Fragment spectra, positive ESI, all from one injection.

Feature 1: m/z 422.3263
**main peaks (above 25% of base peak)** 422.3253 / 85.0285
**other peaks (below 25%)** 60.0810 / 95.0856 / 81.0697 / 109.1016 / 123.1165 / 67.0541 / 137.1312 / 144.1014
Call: Lipid: CAR 18:3 (C25H43NO4, [M+H]+).
Peak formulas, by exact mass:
m/z 422.3253 C25H44NO4+ precursor
m/z 144.1014 C7H14NO2+
m/z 137.1312 C10H17+
m/z 123.1165 C9H15+
m/z 109.1016 C8H13+
m/z 95.0856 C7H11+
m/z 85.0285 C4H5O2+
m/z 81.0697 C6H9+
m/z 67.0541 C5H7+
m/z 60.0810 C3H10N+

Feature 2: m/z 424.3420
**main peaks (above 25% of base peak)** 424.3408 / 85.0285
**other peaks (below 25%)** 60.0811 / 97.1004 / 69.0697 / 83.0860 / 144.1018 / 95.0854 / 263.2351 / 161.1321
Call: Composition C25H46NO4+; not identified further. Class: Fatty Acyls.
Peak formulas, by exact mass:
m/z 424.3408 C25H46NO4+ precursor
m/z 144.1018 C7H14NO2+
m/z 97.1004 C7H13+
m/z 85.0285 C4H5O2+
m/z 83.0860 C6H11+
m/z 69.0697 C5H9+
m/z 60.0811 C3H10N+

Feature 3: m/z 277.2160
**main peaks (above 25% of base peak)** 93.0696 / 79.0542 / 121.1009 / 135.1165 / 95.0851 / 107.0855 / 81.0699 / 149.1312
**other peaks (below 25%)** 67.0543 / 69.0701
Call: Composition C18H29O2+; not identified further. Class: Fatty Acyls.
Peak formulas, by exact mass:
m/z 149.1312 C11H17+ (loss of C7H12O2)
m/z 135.1165 C10H15+ (loss of C8H14O2)
m/z 121.1009 C9H13+ (loss of C9H16O2)
m/z 107.0855 C8H11+ (loss of C10H18O2)
m/z 95.0851 C7H11+ (loss of C11H18O2)
m/z 93.0696 C7H9+ (loss of C11H20O2)
m/z 81.0699 C6H9+ (loss of C12H20O2)
m/z 79.0542 C6H7+ (loss of C12H22O2)
m/z 69.0701 C5H9+
m/z 67.0543 C5H7+

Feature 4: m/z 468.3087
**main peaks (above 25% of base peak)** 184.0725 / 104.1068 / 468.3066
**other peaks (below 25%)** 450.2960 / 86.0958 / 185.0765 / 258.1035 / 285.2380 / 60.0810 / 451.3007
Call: Lipid: LPC 14:0 (C22H46NO7P, [M+H]+). Branching and the place of the chain on the backbone are not determined.
Peak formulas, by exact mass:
m/z 468.3066 C22H47NO7P+ precursor
m/z 450.2960 C22H45NO6P+ (loss of H2O)
m/z 184.0725 C5H15NO4P+
m/z 104.1068 C5H14NO+
m/z 86.0958 C5H12N+

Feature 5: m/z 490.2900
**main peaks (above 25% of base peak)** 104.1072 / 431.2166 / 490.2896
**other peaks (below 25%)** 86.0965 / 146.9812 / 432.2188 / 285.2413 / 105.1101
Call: [M+Na]+ of LPC 14:0, C22H46NO7P; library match, given at the level the spectrum supports. Belongs to lysophosphatidylcholine.
Peak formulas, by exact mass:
m/z 490.2896 C22H46NNaO7P+ precursor
m/z 431.2166 C19H37NaO7P+ (loss of C3H9N)
m/z 285.2413 C17H33O3+
m/z 146.9812 C2H5NaO4P+
m/z 104.1072 C5H14NO+
m/z 86.0965 C5H12N+

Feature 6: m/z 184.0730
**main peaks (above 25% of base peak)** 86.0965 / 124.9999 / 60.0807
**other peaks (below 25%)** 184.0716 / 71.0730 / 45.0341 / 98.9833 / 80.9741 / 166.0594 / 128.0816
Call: Composition C5H15NO4P+; not identified further.
Peak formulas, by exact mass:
m/z 184.0716 C5H15NO4P+ precursor
m/z 124.9999 C2H6O4P+ (loss of C3H9N)
m/z 98.9833 H4O4P+ (loss of C5H11N)
m/z 86.0965 C5H12N+ (loss of H3PO4)
m/z 80.9741 H2O3P+ (loss of C5H13NO)
m/z 60.0807 C3H10N+ (loss of C2H5O4P)
m/z 45.0341 C2H5O+ (loss of C3H10NO3P)

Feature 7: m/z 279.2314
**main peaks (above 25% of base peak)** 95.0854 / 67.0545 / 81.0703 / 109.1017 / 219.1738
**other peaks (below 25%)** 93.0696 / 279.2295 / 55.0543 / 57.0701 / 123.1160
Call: Composition C18H31O2+; not identified further. Class: Fatty Acyls.
Peak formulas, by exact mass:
m/z 279.2295 C18H31O2+ precursor
m/z 219.1738 C15H23O+ (loss of C3H8O)
m/z 123.1160 C9H15+ (loss of C9H16O2)
m/z 109.1017 C8H13+ (loss of C10H18O2)
m/z 95.0854 C7H11+ (loss of C11H20O2)
m/z 93.0696 C7H9+ (loss of C11H22O2)
m/z 81.0703 C6H9+ (loss of C12H22O2)
m/z 67.0545 C5H7+
m/z 57.0701 C4H9+
m/z 55.0543 C4H7+

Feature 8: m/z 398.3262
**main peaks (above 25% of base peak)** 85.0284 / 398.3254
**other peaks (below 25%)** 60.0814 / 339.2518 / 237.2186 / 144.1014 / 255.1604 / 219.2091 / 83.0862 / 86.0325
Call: Lipid: CAR 16:1 (C23H43NO4, [M+H]+).
Peak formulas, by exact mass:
m/z 398.3254 C23H44NO4+ precursor
m/z 339.2518 C20H35O4+ (loss of C3H9N)
m/z 85.0284 C4H5O2+
m/z 60.0814 C3H10N+

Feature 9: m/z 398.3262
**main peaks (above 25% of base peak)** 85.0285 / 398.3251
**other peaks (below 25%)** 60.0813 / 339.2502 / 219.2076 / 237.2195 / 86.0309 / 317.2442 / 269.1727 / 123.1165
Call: [M+H]+ of CAR 16:1, C23H43NO4 (rule-based lipid annotation).
Peak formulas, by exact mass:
m/z 398.3251 C23H44NO4+ precursor
m/z 85.0285 C4H5O2+
m/z 60.0813 C3H10N+

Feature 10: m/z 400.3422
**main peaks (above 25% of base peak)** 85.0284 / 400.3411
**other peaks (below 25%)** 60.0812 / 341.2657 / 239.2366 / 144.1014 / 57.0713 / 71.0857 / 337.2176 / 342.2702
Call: Composition C23H46NO4+; not identified further. Class: Fatty Acyls.
Peak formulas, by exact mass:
m/z 400.3411 C23H46NO4+ precursor
m/z 85.0284 C4H5O2+
m/z 60.0812 C3H10N+

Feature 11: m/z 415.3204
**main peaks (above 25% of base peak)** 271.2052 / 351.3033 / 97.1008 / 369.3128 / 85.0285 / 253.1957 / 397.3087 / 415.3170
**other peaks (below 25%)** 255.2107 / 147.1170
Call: Composition C27H43O3+; not identified further.
Peak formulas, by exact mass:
m/z 415.3170 C27H43O3+ precursor
m/z 397.3087 C27H41O2+ (loss of H2O)
m/z 369.3128 C26H41O+ (loss of CH2O2)
m/z 351.3033 C26H39+ (loss of CH2O2 + H2O)
m/z 271.2052 C19H27O+ (loss of C8H16O2)
m/z 255.2107 C19H27+ (loss of C8H16O3)
m/z 147.1170 C11H15+
m/z 97.1008 C7H13+
m/z 85.0285 C4H5O2+

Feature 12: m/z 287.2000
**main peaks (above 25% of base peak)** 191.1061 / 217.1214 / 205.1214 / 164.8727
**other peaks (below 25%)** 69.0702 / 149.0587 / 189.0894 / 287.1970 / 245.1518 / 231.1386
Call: Composition C19H27O2+; not identified further. Class: Prenol lipids.
Peak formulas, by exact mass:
m/z 287.1970 C19H27O2+ precursor
m/z 217.1214 C14H17O2+ (loss of C5H10)
m/z 205.1214 C13H17O2+ (loss of C6H10)
m/z 191.1061 C12H15O2+ (loss of C7H12)
m/z 149.0587 C9H9O2+ (loss of C10H18)
m/z 69.0702 C5H9+

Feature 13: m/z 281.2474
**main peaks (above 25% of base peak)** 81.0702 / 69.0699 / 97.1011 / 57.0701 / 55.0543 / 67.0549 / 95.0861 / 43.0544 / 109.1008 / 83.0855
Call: Composition C18H33O2+; not identified further. Class: Fatty Acyls.
Peak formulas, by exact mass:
m/z 109.1008 C8H13+ (loss of C10H20O2)
m/z 97.1011 C7H13+ (loss of C11H20O2)
m/z 95.0861 C7H11+ (loss of C11H22O2)
m/z 83.0855 C6H11+ (loss of C12H22O2)
m/z 81.0702 C6H9+
m/z 69.0699 C5H9+
m/z 67.0549 C5H7+
m/z 57.0701 C4H9+
m/z 55.0543 C4H7+
m/z 43.0544 C3H7+

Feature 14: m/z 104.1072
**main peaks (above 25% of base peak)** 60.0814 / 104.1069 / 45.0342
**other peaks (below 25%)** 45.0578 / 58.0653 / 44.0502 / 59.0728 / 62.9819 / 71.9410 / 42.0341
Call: Composition C5H14NO+; not identified further. Class: Organonitrogen compounds.
Peak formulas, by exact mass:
m/z 104.1069 C5H14NO+ precursor
m/z 60.0814 C3H10N+ (loss of C2H4O)
m/z 58.0653 C3H8N+ (loss of C2H6O)
m/z 45.0342 C2H5O+ (loss of C3H9N)
m/z 44.0502 C2H6N+ (loss of C3H8O)

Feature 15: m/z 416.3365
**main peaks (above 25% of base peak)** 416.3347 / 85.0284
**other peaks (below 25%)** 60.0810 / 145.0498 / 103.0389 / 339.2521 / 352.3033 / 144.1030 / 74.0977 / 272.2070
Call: Level 3: CAR 16:0;O | C23H45NO5 | [M+H]+.
Peak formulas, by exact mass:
m/z 416.3347 C23H46NO5+ precursor
m/z 339.2521 C20H35O4+ (loss of C3H11NO)
m/z 145.0498 C6H9O4+
m/z 103.0389 C4H7O3+
m/z 85.0284 C4H5O2+
m/z 60.0810 C3H10N+

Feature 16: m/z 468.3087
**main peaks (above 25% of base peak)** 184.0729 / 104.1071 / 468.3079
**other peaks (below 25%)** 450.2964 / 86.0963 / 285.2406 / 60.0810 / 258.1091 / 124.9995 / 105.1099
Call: lysophosphatidylcholine; LPC 14:0; C22H46NO7P; [M+H]+.
Peak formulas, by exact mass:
m/z 468.3079 C22H47NO7P+ precursor
m/z 450.2964 C22H45NO6P+ (loss of H2O)
m/z 184.0729 C5H15NO4P+
m/z 104.1071 C5H14NO+
m/z 86.0963 C5H12N+

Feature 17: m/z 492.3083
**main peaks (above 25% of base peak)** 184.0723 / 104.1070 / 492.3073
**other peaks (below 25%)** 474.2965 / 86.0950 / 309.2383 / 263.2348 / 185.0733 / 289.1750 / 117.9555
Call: [M+H]+ of LPC 16:2, C24H46NO7P (rule-based lipid annotation).
Peak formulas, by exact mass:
m/z 492.3073 C24H47NO7P+ precursor
m/z 474.2965 C24H45NO6P+ (loss of H2O)
m/z 184.0723 C5H15NO4P+
m/z 104.1070 C5H14NO+

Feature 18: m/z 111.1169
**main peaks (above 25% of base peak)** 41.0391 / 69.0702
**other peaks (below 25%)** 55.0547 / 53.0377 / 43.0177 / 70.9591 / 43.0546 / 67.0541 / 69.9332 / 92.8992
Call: Composition C8H15+; not identified further.
Peak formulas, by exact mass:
m/z 69.0702 C5H9+ (loss of C3H6)
m/z 55.0547 C4H7+ (loss of C4H8)
m/z 53.0377 C4H5+ (loss of C4H10)
m/z 41.0391 C3H5+ (loss of C5H10)

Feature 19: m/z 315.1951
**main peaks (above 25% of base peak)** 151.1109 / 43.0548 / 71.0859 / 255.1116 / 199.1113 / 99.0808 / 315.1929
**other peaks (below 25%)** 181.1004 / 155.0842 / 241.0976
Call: Composition C20H27O3+; not identified further.
Peak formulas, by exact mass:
m/z 315.1929 C20H27O3+ precursor
m/z 199.1113 C14H15O+ (loss of C6H12O2)
m/z 181.1004 C14H13+ (loss of C6H14O3)
m/z 155.0842 C12H11+ (loss of C8H16O3)
m/z 151.1109 C10H15O+ (loss of C10H12O2)
m/z 99.0808 C6H11O+
m/z 71.0859 C5H11+
m/z 43.0548 C3H7+

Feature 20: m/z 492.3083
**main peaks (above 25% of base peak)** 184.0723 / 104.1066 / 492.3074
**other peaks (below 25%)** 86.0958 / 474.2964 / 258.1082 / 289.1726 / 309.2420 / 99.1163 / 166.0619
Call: lysophosphatidylcholine; LPC 16:2; C24H46NO7P; [M+H]+.
Peak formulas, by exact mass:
m/z 492.3074 C24H47NO7P+ precursor
m/z 474.2964 C24H45NO6P+ (loss of H2O)
m/z 309.2420 C19H33O3+ (loss of C5H14NO4P)
m/z 184.0723 C5H15NO4P+
m/z 104.1066 C5H14NO+
m/z 86.0958 C5H12N+

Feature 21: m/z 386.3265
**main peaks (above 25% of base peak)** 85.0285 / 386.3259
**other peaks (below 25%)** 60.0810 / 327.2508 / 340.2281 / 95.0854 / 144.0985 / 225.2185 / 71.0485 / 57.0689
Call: Fragments are those of a acylcarnitine. Mass fits CAR 15:0, C22H43NO4, as [M+H]+.
Peak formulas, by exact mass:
m/z 386.3259 C22H44NO4+ precursor
m/z 327.2508 C19H35O4+ (loss of C3H9N)
m/z 85.0285 C4H5O2+
m/z 60.0810 C3H10N+

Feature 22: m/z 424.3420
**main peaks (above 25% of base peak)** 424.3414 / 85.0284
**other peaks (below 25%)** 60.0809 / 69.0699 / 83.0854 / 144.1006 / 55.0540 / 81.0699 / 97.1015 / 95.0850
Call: Composition C25H46NO4+; not identified further. Class: Fatty Acyls.
Peak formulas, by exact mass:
m/z 424.3414 C25H46NO4+ precursor
m/z 144.1006 C7H14NO2+
m/z 85.0284 C4H5O2+
m/z 83.0854 C6H11+
m/z 69.0699 C5H9+
m/z 60.0809 C3H10N+

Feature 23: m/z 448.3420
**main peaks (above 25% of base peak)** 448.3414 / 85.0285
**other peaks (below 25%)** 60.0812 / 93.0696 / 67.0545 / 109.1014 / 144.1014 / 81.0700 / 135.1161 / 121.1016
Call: C27H45NO4, seen as [M+H]+: CAR 20:4. (acylcarnitine).
Peak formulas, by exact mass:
m/z 448.3414 C27H46NO4+ precursor
m/z 144.1014 C7H14NO2+
m/z 135.1161 C10H15+
m/z 121.1016 C9H13+
m/z 109.1014 C8H13+
m/z 93.0696 C7H9+
m/z 85.0285 C4H5O2+
m/z 81.0700 C6H9+
m/z 67.0545 C5H7+
m/z 60.0812 C3H10N+

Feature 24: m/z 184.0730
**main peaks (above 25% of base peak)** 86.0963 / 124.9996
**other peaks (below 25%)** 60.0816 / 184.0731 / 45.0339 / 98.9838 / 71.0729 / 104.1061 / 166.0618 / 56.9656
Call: Composition C5H15NO4P+; not identified further.
Peak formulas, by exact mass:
m/z 184.0731 C5H15NO4P+ precursor
m/z 124.9996 C2H6O4P+ (loss of C3H9N)
m/z 98.9838 H4O4P+ (loss of C5H11N)
m/z 86.0963 C5H12N+ (loss of H3PO4)
m/z 60.0816 C3H10N+ (loss of C2H5O4P)
m/z 45.0339 C2H5O+ (loss of C3H10NO3P)

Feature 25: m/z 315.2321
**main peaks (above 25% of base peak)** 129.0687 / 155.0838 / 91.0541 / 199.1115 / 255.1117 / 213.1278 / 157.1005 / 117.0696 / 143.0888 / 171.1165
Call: Composition C21H31O2+; not identified further.
Peak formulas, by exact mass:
m/z 213.1278 C15H17O+ (loss of C6H14O)
m/z 199.1115 C14H15O+ (loss of C7H16O)
m/z 171.1165 C13H15+ (loss of C8H16O2)
m/z 157.1005 C12H13+ (loss of C9H18O2)
m/z 129.0687 C10H9+ (loss of C11H22O2)
m/z 117.0696 C9H9+ (loss of C12H22O2)
m/z 91.0541 C7H7+

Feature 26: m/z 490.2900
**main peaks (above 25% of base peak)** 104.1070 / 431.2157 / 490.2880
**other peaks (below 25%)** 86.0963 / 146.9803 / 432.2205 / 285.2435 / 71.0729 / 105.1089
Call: C22H46NO7P, seen as [M+Na]+: LPC 14:0. Branching and the place of the chain on the backbone are not determined. (lysophosphatidylcholine).
Peak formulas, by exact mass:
m/z 490.2880 C22H46NNaO7P+ precursor
m/z 431.2157 C19H37NaO7P+ (loss of C3H9N)
m/z 104.1070 C5H14NO+
m/z 86.0963 C5H12N+

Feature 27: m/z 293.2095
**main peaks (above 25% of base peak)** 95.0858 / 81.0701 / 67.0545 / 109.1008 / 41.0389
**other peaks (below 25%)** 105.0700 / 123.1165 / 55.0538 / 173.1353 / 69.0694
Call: Composition C18H29O3+; not identified further.
Peak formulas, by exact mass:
m/z 123.1165 C9H15+ (loss of C9H14O3)
m/z 109.1008 C8H13+ (loss of C10H16O3)
m/z 105.0700 C8H9+ (loss of C10H20O3)
m/z 95.0858 C7H11+ (loss of C11H18O3)
m/z 81.0701 C6H9+
m/z 69.0694 C5H9+
m/z 67.0545 C5H7+
m/z 55.0538 C4H7+
m/z 41.0389 C3H5+

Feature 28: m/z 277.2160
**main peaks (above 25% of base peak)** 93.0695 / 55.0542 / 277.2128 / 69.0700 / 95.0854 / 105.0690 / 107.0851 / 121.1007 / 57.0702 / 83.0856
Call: No annotation.

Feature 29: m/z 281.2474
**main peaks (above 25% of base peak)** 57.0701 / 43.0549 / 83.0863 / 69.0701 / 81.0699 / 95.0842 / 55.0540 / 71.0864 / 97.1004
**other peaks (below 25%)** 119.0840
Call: Composition C18H33O2+; not identified further.
Structure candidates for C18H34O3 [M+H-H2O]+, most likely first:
10-Oxooctadecanoic acid, CCCCCCCCC(=O)CCCCCCCCC(=O)O 0.30
FA 18:1+1O, CCCCCCCCC1OC1CCCCCCCC(=O)O 0.03
not listed 0.67
Peak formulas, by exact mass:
m/z 97.1004 C7H13+ (loss of C11H20O2)
m/z 83.0863 C6H11+ (loss of C12H22O2)
m/z 81.0699 C6H9+
m/z 69.0701 C5H9+
m/z 57.0701 C4H9+
m/z 55.0540 C4H7+
m/z 43.0549 C3H7+

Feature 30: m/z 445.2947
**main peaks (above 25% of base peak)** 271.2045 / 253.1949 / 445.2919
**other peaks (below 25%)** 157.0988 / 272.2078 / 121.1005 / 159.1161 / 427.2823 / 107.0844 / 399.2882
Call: C27H41O5+; most likely C27H40O5 as [M+H]+. No structure assigned. Class: Steroids and steroid derivatives.
Peak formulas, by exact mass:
m/z 445.2919 C27H41O5+ precursor
m/z 427.2823 C27H39O4+ (loss of H2O)
m/z 399.2882 C26H39O3+ (loss of CH2O2)
m/z 271.2045 C19H27O+ (loss of C8H14O4)
m/z 253.1949 C19H25+ (loss of C8H16O5)
m/z 159.1161 C12H15+
m/z 121.1005 C9H13+
m/z 107.0844 C8H11+

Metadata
Source: Homo sapiens
Mass spectrometer: 6545 Q-TOF LC/MS
Data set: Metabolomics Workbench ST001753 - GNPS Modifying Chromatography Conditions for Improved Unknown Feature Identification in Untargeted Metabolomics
